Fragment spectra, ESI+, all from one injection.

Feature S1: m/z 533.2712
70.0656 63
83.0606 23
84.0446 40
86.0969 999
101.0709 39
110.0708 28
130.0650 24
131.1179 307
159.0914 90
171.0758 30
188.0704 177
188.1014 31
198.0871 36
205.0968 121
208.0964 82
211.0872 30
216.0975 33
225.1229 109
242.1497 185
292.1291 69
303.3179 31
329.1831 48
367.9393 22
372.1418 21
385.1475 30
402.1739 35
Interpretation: Ion C25H37N6O7+, likely [M+H]+ of C25H36N6O7; structure open. Likely class: Polypeptides. Confidence 0.99. Retention time: 120 s.
Fragment ions: 70.0656 = C4H8N+; 86.0969 = C5H12N+; 131.1179 = C6H15N2O+; 159.0914 = C10H11N2+; 188.0704 = C11H10NO2+; 205.0968 = C11H13N2O2+; 208.0964 = C11H14NO3+; 225.1229 = C11H17N2O3+; 242.1497 = C11H20N3O3+; 292.1291 = C14H18N3O4+; 329.1831 = C14H25N4O5+
Candidates for C25H36N6O7 [M+H]+, with the chance of each: CC(C)CC(N)C(=O)NC(CCC(N)=O)C(=O)NC(CO)C(=O)NC(Cc1c[nH]c2ccccc12)C(=O)O (in silico), p=0.13; other, p=0.87

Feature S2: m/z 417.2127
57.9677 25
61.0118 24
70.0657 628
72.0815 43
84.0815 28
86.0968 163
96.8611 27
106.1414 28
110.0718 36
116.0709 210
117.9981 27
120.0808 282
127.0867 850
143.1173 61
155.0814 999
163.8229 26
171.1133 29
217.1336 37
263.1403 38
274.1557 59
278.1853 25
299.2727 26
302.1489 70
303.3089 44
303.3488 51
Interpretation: Ion C21H29N4O5+, likely [M+H]+ of C21H28N4O5; structure open. Likely class: Polypeptides. Confidence 0.99. Retention time: 121 s.
Fragment ions: 70.0657 = C4H8N+; 72.0815 = C4H10N+; 86.0968 = C5H12N+; 116.0709 = C5H10NO2+; 120.0808 = C8H10N+; 127.0867 = C6H11N2O+; 143.1173 = C7H15N2O+; 155.0814 = C7H11N2O2+; 274.1557 = C15H20N3O2+
Candidates for C21H28N4O5 [M+H]+, with the chance of each: NCC(=O)N1CCCC1C(=O)NC(Cc1ccccc1)C(=O)N1CCCC1C(=O)O (in silico), p=0.21; other, p=0.79

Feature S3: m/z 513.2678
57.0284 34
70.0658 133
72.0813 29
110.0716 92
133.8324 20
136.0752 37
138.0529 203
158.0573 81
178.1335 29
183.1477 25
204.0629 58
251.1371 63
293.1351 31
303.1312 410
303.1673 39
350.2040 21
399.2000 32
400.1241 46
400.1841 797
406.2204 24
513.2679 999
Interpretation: Ion C25H38N4NaO6+, likely [M+Na]+ of C25H38N4O6; structure open. Likely class: Carboxylic acids and derivatives. Confidence 0.98. Retention time: 122 s.
Fragment ions: 70.0658 = C4H8N+; 110.0716 = C5H8N3+; 136.0752 = C8H10NO+; 138.0529 = C5H9NNaO2+; 158.0573 = C8H9NNaO+; 204.0629 = C9H11NNaO3+; 251.1371 = C11H20N2NaO3+; 303.1673 = C12H23N4O5+; 399.2000 = C19H28N4NaO4+; 400.1841 = C19H27N3NaO5+; 513.2679 = precursor
Candidates for C25H38N4O6 [M+Na]+, with the chance of each: tyrosyl-l-valyl-l-prolyl-l-leucine, CC(C)CC(NC(=O)C1CCCN1C(=O)C(NC(=O)C(N)Cc1ccc(O)cc1)C(C)C)C(=O)O, p=0.20; CCC(C)C(NC(=O)C1CCCN1C(=O)C(NC(=O)C(N)Cc1ccc(O)cc1)C(C)C)C(=O)O (in silico), p=0.03; other, p=0.77

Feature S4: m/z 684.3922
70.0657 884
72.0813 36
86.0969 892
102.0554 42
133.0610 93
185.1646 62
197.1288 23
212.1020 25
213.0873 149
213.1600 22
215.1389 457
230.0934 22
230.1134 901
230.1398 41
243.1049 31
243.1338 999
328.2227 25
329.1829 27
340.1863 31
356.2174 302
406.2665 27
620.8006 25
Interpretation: The ion is C31H54N7O10+. Likely class: Carboxylic acids and derivatives. Confidence 0.98. Retention time: 123 s.
Fragment ions: 70.0657 = C4H8N+; 86.0969 = C5H12N+; 102.0554 = C4H8NO2+; 133.0610 = C4H9N2O3+; 185.1646 = C10H21N2O+; 213.0873 = C9H13N2O4+; 215.1389 = C10H19N2O3+; 230.1134 = C9H16N3O4+; 243.1338 = C11H19N2O4+

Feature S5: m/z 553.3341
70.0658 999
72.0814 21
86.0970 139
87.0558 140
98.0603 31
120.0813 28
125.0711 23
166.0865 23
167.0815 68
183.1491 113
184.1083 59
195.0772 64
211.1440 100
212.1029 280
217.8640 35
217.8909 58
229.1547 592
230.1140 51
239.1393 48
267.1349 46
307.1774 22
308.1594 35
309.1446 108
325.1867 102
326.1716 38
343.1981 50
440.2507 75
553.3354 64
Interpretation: Ion C26H45N6O7+, likely [M+H]+ of C26H44N6O7; structure open. Confidence 0.99. Retention time: 124 s.
Fragment ions: 70.0658 = C4H8N+; 86.0970 = C5H12N+; 87.0558 = C3H7N2O+; 167.0815 = C8H11N2O2+; 183.1491 = C10H19N2O+; 184.1083 = C8H14N3O2+; 195.0772 = C9H11N2O3+; 211.1440 = C11H19N2O2+; 212.1029 = C9H14N3O3+; 229.1547 = C11H21N2O3+; 230.1140 = C9H16N3O4+; 239.1393 = C12H19N2O3+; 309.1446 = C15H21N2O5+; 325.1867 = C15H25N4O4+; 343.1981 = C15H27N4O5+; 440.2507 = C20H34N5O6+; 553.3354 = precursor

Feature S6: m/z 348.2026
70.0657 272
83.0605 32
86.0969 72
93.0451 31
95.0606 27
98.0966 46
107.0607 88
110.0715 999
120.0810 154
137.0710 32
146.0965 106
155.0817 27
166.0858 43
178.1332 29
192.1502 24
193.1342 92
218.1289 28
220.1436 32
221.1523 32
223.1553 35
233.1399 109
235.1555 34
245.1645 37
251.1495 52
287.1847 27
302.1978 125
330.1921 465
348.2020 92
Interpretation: C17H26N5O3+ fits the precursor and fragments; [M+H]+ of C17H25N5O3. Structure not assigned. Retention time: 125 s.
Fragment ions: 70.0657 = C4H8N+; 86.0969 = C5H12N+; 98.0966 = C6H12N+; 107.0607 = C6H7N2+; 110.0715 = C5H8N3+; 120.0810 = C8H10N+; 146.0965 = C10H12N+; 166.0858 = C9H12NO2+; 193.1342 = C11H17N2O+; 233.1399 = C12H17N4O+; 302.1978 = C16H24N5O+; 330.1921 = C17H24N5O2+; 348.2020 = precursor

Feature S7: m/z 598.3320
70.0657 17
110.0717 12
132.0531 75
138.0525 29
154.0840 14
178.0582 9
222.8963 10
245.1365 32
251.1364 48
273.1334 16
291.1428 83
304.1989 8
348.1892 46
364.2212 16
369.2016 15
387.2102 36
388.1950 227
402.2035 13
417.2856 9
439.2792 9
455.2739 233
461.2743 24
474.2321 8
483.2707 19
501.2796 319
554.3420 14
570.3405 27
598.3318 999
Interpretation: Ion C28H45N7NaO6+, likely [M+Na]+ of C28H45N7O6; structure open. Likely class: Polypeptides. Confidence 0.99. Retention time: 125 s.
Fragment ions: 70.0657 = C4H8N+; 132.0531 = C5H7N3Na+; 251.1364 = C11H20N2NaO3+; 291.1428 = C12H20N4NaO3+; 364.2212 = C17H31N3NaO4+; 455.2739 = C22H36N6NaO3+; 461.2743 = C22H38N4NaO5+; 501.2796 = C23H38N6NaO5+; 554.3420 = C27H45N7NaO4+; 598.3318 = precursor
Candidates for C28H45N7O6 [M+Na]+, with the chance of each: CC(C)CC(NC(=O)C1CCCN1C(=O)C(CC(C)C)NC(=O)C(N)Cc1cnc[nH]1)C(=O)N1CCCC1C(=O)O, p=0.30; CCC(C)C(NC(=O)C1CCCN1C(=O)C(NC(=O)C(N)Cc1cnc[nH]1)C(C)CC)C(=O)N1CCCC1C(=O)O (in silico), p=0.04; other, p=0.66

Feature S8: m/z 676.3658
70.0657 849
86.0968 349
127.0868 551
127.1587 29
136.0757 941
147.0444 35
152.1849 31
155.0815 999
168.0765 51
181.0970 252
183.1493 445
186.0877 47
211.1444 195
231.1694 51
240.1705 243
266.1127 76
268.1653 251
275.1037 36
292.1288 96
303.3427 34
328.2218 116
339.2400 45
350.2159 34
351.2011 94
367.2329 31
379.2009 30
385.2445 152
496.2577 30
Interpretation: Ion C32H50N7O9+, likely [M+H]+ of C32H49N7O9; structure open. Likely class: Carboxylic acids and derivatives. Confidence 0.91. Retention time: 125 s.
Fragment ions: 70.0657 = C4H8N+; 86.0968 = C5H12N+; 127.0868 = C6H11N2O+; 136.0757 = C8H10NO+; 155.0815 = C7H11N2O2+; 168.0765 = C7H10N3O2+; 181.0970 = C9H13N2O2+; 183.1493 = C10H19N2O+; 186.0877 = C7H12N3O3+; 211.1444 = C11H19N2O2+; 240.1705 = C12H22N3O2+; 268.1653 = C13H22N3O3+; 292.1288 = C14H18N3O4+; 328.2218 = C14H28N6O3+•; 339.2400 = C17H31N4O3+; 351.2011 = C16H31O8+

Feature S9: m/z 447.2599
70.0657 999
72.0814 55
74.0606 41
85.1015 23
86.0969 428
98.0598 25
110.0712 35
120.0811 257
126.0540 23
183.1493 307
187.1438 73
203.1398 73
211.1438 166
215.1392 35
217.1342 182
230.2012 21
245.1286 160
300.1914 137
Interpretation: Ion C23H35N4O5+, likely [M+H]+ of C23H34N4O5; structure open. Likely class: Polypeptides. Confidence 1.00. Retention time: 125 s.
Fragment ions: 70.0657 = C4H8N+; 72.0814 = C4H10N+; 74.0606 = C3H8NO+; 86.0969 = C5H12N+; 120.0811 = C8H10N+; 183.1493 = C10H19N2O+; 187.1438 = C9H19N2O2+; 203.1398 = C9H19N2O3+; 211.1438 = C11H19N2O2+; 217.1342 = C13H17N2O+; 245.1286 = C14H17N2O2+; 300.1914 = C14H26N3O4+
Candidates for C23H34N4O5 [M+H]+, with the chance of each: CC(C)CC(NC(=O)C1CCCN1C(=O)C(N)Cc1ccccc1)C(=O)NC(C)C(=O)O (in silico), p=0.15; CCC(C)C(NC(=O)C1CCCN1C(=O)C(N)Cc1ccccc1)C(=O)NC(C)C(=O)O (in silico), p=0.05; other, p=0.80

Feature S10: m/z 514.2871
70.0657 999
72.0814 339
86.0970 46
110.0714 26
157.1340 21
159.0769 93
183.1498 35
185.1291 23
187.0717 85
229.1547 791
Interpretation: The ion is C23H40N5O8+. Confidence 0.99. Retention time: 127 s.
Fragment ions: 70.0657 = C4H8N+; 72.0814 = C4H10N+; 86.0970 = C5H12N+; 159.0769 = C6H11N2O3+; 187.0717 = C7H11N2O4+; 229.1547 = C11H21N2O3+

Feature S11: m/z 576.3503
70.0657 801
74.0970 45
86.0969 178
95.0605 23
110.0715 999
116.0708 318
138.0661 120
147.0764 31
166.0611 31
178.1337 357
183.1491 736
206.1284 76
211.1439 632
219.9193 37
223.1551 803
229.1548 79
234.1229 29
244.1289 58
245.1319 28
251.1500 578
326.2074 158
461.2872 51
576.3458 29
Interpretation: Ion C28H46N7O6+, likely [M+H]+ of C28H45N7O6; structure open. Likely class: Polypeptides. Confidence 1.00. Retention time: 131 s.
Fragment ions: 70.0657 = C4H8N+; 74.0970 = C4H12N+; 86.0969 = C5H12N+; 110.0715 = C5H8N3+; 116.0708 = C5H10NO2+; 138.0661 = C6H8N3O+; 178.1337 = C10H16N3+; 183.1491 = C10H19N2O+; 206.1284 = C11H16N3O+; 211.1439 = C11H19N2O2+; 229.1548 = C11H21N2O3+; 244.1289 = C10H18N3O4+; 326.2074 = C16H28N3O4+; 461.2872 = C23H37N6O4+; 576.3458 = precursor
Candidates for C28H45N7O6 [M+H]+, with the chance of each: CC(C)CC(NC(=O)C1CCCN1C(=O)C(CC(C)C)NC(=O)C(N)Cc1cnc[nH]1)C(=O)N1CCCC1C(=O)O, p=0.30; CC(C)CC(N)C(=O)NC(Cc1cnc[nH]1)C(=O)N1CCCC1C(=O)NC(CC(C)C)C(=O)N1CCCC1C(=O)O (in silico), p=0.04; other, p=0.66

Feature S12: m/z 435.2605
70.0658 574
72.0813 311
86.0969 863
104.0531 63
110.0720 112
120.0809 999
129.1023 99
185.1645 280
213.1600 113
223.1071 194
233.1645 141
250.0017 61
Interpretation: Ion C22H35N4O5+, likely [M+H]+ of C22H34N4O5; structure open. Likely class: Polypeptides. Confidence 0.96. Retention time: 133 s.
Fragment ions: 70.0658 = C4H8N+; 72.0813 = C4H10N+; 86.0969 = C5H12N+; 110.0720 = C5H8N3+; 120.0809 = C8H10N+; 129.1023 = C6H13N2O+; 185.1645 = C10H21N2O+; 213.1600 = C11H21N2O2+; 223.1071 = C11H15N2O3+; 233.1645 = C14H21N2O+
Candidates for C22H34N4O5 [M+H]+, with the chance of each: CC(C)CC(NC(=O)C(N)C(C)C)C(=O)NC(Cc1ccccc1)C(=O)NCC(=O)O (in silico), p=0.12; CCC(C)C(NC(=O)C(N)C(C)C)C(=O)NC(Cc1ccccc1)C(=O)NCC(=O)O (in silico), p=0.03; other, p=0.85

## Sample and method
The study covers: Botrytis cinerea, Bacillus subtilis
Mass spectrometer: Q Exactive HF
Preparation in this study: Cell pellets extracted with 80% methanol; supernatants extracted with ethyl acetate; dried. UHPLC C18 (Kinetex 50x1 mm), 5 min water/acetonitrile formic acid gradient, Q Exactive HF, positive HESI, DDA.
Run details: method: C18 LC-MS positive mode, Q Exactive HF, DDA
Dataset: Botrytis-Bacillus - Interaction
